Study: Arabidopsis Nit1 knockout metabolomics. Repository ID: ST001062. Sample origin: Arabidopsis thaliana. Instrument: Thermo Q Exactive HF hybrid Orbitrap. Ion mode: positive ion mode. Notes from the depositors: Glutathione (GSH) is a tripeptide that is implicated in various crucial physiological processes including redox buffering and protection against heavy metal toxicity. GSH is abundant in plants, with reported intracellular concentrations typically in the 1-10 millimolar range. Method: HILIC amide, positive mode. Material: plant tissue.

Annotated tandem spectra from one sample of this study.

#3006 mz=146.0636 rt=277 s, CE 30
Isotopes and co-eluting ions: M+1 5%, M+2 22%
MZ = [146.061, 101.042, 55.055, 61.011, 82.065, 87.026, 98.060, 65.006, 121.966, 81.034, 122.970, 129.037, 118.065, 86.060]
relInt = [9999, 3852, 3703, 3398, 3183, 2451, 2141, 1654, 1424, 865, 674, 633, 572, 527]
No confident match or formula.

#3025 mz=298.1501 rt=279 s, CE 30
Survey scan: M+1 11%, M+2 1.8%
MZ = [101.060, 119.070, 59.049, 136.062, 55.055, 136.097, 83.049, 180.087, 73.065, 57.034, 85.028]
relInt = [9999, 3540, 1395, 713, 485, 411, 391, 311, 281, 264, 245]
Level 3: related to the [M+NH4]+ ion of 2-methylidene-4-[(2R,3R,4S,5S,6R)-3,4,5-trihydroxy-6-(hydroxymethyl)oxan-2-yl]oxybutanoic acid, C=C(CCOC1OC(CO)C(O)C(O)C1O)C(=O)O, with +H2 (+2.0157 Da). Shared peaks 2, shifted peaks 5. Likely C11H20O8, observed as [M+NH4]+. The formula is firmer than the structure.
Annotated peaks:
  136.097 C5H14NO3+ loss of C6H10O5
  119.070 C5H11O3+ loss of C6H13NO5
  101.060 C5H9O2+ loss of C6H15NO6
  85.028 C4H5O2+
  83.049 C5H7O+
  73.065 C4H9O+
  59.049 C3H7O+
  55.055 C4H7+

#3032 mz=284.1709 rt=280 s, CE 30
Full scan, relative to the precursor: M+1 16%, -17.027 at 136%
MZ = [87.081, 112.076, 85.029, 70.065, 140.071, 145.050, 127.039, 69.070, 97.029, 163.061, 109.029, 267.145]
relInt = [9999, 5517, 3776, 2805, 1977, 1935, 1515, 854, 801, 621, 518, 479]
The ion is C11H26NO7+.
Annotated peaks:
  267.145 C11H23O7+ loss of NH3
  145.050 C6H9O4+ loss of C5H17NO3
  127.039 C6H7O3+ loss of C5H19NO4
  109.029 C6H5O2+ loss of C5H21NO5
  97.029 C5H5O2+ loss of C6H21NO5
  87.081 C5H11O+ loss of C6H15NO6
  85.029 C4H5O2+ loss of C7H21NO5
  69.070 C5H9+

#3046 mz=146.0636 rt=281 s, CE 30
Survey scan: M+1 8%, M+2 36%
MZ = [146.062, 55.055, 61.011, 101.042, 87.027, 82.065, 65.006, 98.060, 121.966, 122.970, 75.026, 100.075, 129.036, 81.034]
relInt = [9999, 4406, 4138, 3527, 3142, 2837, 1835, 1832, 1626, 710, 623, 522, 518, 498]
No confident match or formula.

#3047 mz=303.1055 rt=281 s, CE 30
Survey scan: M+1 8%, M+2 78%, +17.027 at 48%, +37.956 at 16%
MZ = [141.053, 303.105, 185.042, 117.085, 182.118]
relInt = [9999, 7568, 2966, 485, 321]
C11H20NaO8+; most likely C11H20O8 as [M+Na]+. No structure assigned.
Annotated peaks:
  303.105 precursor
  185.042 C6H10NaO5+ loss of C5H10O3
  141.053 C5H10NaO3+ loss of C6H10O5

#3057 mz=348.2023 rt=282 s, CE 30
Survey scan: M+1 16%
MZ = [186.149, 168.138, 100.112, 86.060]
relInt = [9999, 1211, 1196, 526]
The ion is C16H30NO7+.
Annotated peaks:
  186.149 C10H20NO2+ loss of C6H10O5
  168.138 C10H18NO+ loss of C6H12O6
  100.112 C6H14N+
  86.060 C4H8NO+

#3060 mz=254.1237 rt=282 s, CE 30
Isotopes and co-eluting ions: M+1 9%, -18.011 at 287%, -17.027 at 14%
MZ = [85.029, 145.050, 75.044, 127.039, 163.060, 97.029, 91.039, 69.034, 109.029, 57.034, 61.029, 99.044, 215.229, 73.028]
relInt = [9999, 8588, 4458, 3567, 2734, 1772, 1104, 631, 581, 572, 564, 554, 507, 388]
C9H20NO7+; most likely C9H16O7 as [M+NH4]+. No structure assigned.
Candidates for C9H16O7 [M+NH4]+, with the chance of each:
  CC(=O)COC1OC(CO)C(O)C(O)C1O: 0.14
  2-(hydroxymethyl)-6-(oxiran-2-ylmethoxy)oxane-3,4,5-triol, OCC1OC(OCC2CO2)C(O)C(O)C1O: 0.08
  COC1COC2C(O1)OC(CO)C(O)C2O: 0.03
  not listed: 0.75
Annotated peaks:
  163.060 C6H11O5+ loss of C3H9NO2
  145.050 C6H9O4+ loss of C3H11NO3
  127.039 C6H7O3+ loss of C3H13NO4
  109.029 C6H5O2+ loss of C3H15NO5
  99.044 C5H7O2+ loss of C4H13NO5
  97.029 C5H5O2+ loss of C4H15NO5
  91.039 C3H7O3+ loss of C6H13NO4
  85.029 C4H5O2+ loss of C5H15NO5
  75.044 C3H7O2+ loss of C6H13NO5
  69.034 C4H5O+ loss of C5H15NO6
  61.029 C2H5O2+ loss of C7H15NO5
  57.034 C3H5O+ loss of C6H15NO6

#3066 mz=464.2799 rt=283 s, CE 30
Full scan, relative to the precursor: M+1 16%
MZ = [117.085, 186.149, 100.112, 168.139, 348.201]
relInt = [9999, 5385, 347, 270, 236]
No confident match or formula.

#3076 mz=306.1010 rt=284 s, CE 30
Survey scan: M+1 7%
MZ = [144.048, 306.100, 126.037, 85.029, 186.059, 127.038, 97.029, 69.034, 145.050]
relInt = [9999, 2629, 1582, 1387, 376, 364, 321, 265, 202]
C12H20NO6S+; most likely C12H19NO6S as [M+H]+. No structure assigned.
Candidates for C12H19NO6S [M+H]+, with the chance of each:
  Cc1ncsc1CCOC1OC(CO)C(O)C(O)C1O (in silico): 0.21
  Cc1csc(CCOC2OC(CO)C(O)C(O)C2O)n1: 0.03
  not listed: 0.76
Annotated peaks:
  306.100 precursor
  144.048 C6H10NOS+ loss of C6H10O5
  126.037 C6H8NS+ loss of C6H12O6
  85.029 C4H5O2+

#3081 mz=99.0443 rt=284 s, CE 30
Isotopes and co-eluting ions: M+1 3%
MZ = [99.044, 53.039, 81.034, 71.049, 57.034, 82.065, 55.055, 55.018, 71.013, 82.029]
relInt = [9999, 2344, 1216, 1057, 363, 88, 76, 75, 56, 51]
The ion is C5H7O2+.
Annotated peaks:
  99.044 precursor
  81.034 C5H5O+ loss of H2O
  71.049 C4H7O+ loss of CO
  57.034 C3H5O+ loss of C2H2O
  53.039 C4H5+ loss of CH2O2

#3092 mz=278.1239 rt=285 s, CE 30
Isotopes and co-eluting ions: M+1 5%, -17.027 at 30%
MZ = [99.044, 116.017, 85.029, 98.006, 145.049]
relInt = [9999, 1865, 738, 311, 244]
C11H20NO7+; most likely C11H16O7 as [M+NH4]+. No structure assigned. Class: Organooxygen compounds.
Annotated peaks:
  99.044 C5H7O2+ loss of C6H13NO5
  85.029 C4H5O2+ loss of C7H15NO5

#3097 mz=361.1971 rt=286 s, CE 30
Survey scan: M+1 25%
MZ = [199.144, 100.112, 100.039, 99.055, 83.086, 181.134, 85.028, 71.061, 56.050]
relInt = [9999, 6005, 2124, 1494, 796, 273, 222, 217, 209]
C16H29N2O7+; most likely C16H28N2O7 as [M+H]+. No structure assigned.
Annotated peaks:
  199.144 C10H19N2O2+ loss of C6H10O5
  100.112 C6H14N+
  100.039 C4H6NO2+
  99.055 C4H7N2O+
  83.086 C6H11+

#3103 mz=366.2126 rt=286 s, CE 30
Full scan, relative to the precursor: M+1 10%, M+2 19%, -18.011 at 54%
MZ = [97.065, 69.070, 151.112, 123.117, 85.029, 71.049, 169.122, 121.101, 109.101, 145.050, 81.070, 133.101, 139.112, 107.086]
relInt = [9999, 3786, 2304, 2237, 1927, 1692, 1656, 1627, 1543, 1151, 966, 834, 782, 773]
C16H32NO8+; most likely C16H28O8 as [M+NH4]+. No structure assigned.
Annotated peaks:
  169.122 C10H17O2+ loss of C6H15NO6
  151.112 C10H15O+
  145.050 C6H9O4+
  139.112 C9H15O+
  133.101 C10H13+
  123.117 C9H15+
  121.101 C9H13+
  109.101 C8H13+
  107.086 C8H11+
  97.065 C6H9O+
  85.029 C4H5O2+
  81.070 C6H9+
  71.049 C4H7O+
  69.070 C5H9+

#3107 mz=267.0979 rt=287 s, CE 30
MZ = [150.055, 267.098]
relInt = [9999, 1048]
C12H15N2O5+; most likely C12H14N2O5 as [M+H]+. No structure assigned.
Candidates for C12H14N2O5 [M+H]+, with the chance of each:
  O=C(O)CCC(=O)NC(Cc1ccncc1)C(=O)O (in silico): 0.16
  not listed: 0.84
Annotated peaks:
  267.098 precursor
  150.055 C8H8NO2+ loss of C4H7NO3

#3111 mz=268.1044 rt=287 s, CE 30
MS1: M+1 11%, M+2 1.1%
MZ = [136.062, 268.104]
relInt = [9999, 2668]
Adenosine, Nc1ncnc2c1ncn2C1OC(CO)C(O)C1O; C10H13N5O4, [M+H]+. No standard was run. Class: Purine nucleosides.
Candidates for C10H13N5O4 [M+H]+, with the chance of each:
  Adenosine, Nc1ncnc2c1ncn2C1OC(CO)C(O)C1O: 0.90
  not listed: 0.10
Annotated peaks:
  268.104 precursor
  136.062 C5H6N5+ protonated adenine

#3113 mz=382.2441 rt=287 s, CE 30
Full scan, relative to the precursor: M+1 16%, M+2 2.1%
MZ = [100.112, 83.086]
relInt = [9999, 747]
Precursor ion composition C17H36NO8+; no structure assigned.
Annotated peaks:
  83.086 C6H11+

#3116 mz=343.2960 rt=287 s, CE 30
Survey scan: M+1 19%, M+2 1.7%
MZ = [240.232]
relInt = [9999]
The ion is C19H39N2O3+.
Annotated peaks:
  240.232 C15H30NO+ loss of C4H9NO2

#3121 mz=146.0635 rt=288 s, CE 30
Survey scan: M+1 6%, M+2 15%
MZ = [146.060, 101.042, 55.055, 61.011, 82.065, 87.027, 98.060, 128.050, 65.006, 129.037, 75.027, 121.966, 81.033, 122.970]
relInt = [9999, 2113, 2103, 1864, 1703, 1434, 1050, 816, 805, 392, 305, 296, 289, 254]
Unknown.

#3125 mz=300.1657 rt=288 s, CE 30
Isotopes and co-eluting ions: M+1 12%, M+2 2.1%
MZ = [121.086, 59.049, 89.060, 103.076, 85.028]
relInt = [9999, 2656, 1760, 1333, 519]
The ion is C11H26NO8+.
Annotated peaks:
  121.086 C5H13O3+ loss of C6H13NO5
  103.076 C5H11O2+ loss of C6H15NO6
  89.060 C4H9O2+
  85.028 C4H5O2+
  59.049 C3H7O+

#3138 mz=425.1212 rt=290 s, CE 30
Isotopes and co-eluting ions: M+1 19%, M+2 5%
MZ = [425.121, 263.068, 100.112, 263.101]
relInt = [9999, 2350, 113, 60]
C18H26KO9+; most likely C18H26O9 as [M+K]+. No structure assigned. This ion alone may not settle the call.
Annotated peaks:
  425.121 precursor
  263.068 C12H16KO4+ loss of C6H10O5

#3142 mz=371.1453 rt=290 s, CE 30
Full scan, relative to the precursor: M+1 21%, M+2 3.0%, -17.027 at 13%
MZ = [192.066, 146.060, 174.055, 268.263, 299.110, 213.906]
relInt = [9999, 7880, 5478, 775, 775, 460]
C16H23N2O8+; most likely C16H19NO8 as [M+NH4]+. No structure assigned.
Candidates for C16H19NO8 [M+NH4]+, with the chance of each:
  2-oxindole-3-acetyl-glucose, O=C(CC1C(=O)Nc2ccccc21)OC1OC(CO)C(O)C(O)C1O: 0.35
  O=C(O)Cc1cn(OC2OC(CO)C(O)C(O)C2O)c2ccccc12: 0.03
  O=C(O)CC1C(=O)N(C2OC(CO)C(O)C(O)C2O)c2ccccc21: 0.03
  not listed: 0.59
Annotated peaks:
  192.066 C10H10NO3+ loss of C6H13NO5
  174.055 C10H8NO2+ loss of C6H15NO6
  146.060 C9H8NO+

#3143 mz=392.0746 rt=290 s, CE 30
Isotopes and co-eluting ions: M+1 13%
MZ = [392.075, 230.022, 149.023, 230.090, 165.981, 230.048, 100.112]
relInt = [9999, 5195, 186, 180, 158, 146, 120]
C16H19KNO8+; most likely C16H19NO8 as [M+K]+. No structure assigned. This ion alone may not settle the call.
Annotated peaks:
  392.075 precursor
  230.022 C10H9KNO3+ loss of C6H10O5

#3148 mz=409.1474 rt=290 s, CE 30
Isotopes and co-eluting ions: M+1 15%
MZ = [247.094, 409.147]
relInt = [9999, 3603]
C18H26NaO9+; most likely C18H26O9 as [M+Na]+. No structure assigned.
Annotated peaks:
  409.147 precursor
  247.094 C12H16NaO4+ loss of C6H10O5

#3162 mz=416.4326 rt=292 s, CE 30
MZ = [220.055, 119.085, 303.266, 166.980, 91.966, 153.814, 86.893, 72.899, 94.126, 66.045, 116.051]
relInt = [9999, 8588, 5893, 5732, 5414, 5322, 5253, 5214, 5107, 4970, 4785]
No confident match or formula.

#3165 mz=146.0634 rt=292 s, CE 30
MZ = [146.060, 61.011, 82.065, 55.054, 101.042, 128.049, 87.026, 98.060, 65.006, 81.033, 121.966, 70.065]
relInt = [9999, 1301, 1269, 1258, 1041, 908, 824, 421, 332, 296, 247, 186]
No annotation.

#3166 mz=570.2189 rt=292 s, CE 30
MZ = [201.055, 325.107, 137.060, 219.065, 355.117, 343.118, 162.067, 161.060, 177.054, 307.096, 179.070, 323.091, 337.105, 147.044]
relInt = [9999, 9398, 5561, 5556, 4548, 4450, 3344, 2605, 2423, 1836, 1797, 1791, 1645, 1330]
C26H36NO13+; most likely C26H32O13 as [M+NH4]+. No structure assigned.
Candidates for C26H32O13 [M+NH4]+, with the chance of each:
  COc1cc(C=CC(=O)O)ccc1OC(CO)C(O)c1ccc(OC2OC(CO)C(O)C(O)C2O)c(OC)c1: 0.08
  COc1cc(C(OC2OC(CO)C(O)C(O)C2O)C(CO)Oc2ccc(C=CC(=O)O)cc2OC)ccc1O (in silico): 0.05
  not listed: 0.87
Annotated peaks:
  343.118 C19H19O6+
  307.096 C19H15O4+
  219.065 C12H11O4+
  201.055 C12H9O3+
  179.070 C10H11O3+
  177.054 C10H9O3+
  162.067 C10H10O2+•
  161.060 C10H9O2+
  147.044 C9H7O2+
  137.060 C8H9O2+

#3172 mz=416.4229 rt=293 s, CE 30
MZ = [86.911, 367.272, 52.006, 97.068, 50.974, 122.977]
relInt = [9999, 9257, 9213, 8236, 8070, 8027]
Unassigned.

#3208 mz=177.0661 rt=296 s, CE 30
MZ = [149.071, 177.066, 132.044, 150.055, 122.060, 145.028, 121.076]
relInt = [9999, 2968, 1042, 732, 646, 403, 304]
C9H9N2O2+; most likely C9H8N2O2 as [M+H]+. No structure assigned.
Candidates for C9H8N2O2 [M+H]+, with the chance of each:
  N-(5-hydroxy-1H-indol-3-yl)formamide, O=CNc1c[nH]c2ccc(O)cc12: 0.48
  N-(4-hydroxy-1H-indol-3-yl)formamide, O=CNc1c[nH]c2cccc(O)c12: 0.04
  not listed: 0.48
Annotated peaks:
  177.066 precursor
  150.055 C8H8NO2+ loss of HCN
  149.071 C8H9N2O+ loss of CO
  132.044 C8H6NO+ loss of CH3NO
  122.060 C7H8NO+ loss of C2HNO

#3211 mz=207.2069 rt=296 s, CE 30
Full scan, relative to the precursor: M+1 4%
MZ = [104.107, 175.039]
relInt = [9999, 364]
The ion is C10H27N2O2+.
Annotated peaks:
  104.107 C5H14NO+ loss of C5H13NO

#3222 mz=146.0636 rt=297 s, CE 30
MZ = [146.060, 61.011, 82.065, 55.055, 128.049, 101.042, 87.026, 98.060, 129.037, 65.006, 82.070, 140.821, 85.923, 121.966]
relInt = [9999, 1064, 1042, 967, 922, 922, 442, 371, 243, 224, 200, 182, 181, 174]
Unassigned.

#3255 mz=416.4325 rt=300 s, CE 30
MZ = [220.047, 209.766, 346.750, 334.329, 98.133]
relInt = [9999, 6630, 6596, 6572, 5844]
No confident match or formula.

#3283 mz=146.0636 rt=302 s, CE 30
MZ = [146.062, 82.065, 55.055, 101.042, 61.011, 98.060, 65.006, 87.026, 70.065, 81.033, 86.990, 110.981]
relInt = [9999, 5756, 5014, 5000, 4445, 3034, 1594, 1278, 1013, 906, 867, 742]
No confident match or formula.

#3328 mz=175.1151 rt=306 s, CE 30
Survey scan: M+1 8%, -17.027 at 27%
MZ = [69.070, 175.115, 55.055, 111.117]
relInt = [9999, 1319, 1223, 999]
The ion is C9H19OS+.
Candidates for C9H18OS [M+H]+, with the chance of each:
  C=CCCCCCC[S+](C)[O-] (in silico): 0.19
  2-methylsulfinylethylcyclohexane, CS(=O)CCC1CCCCC1: 0.03
  not listed: 0.78
Annotated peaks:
  175.115 precursor
  111.117 C8H15+ loss of CH4OS
  69.070 C5H9+ loss of C4H10OS
  55.055 C4H7+ loss of C5H12OS
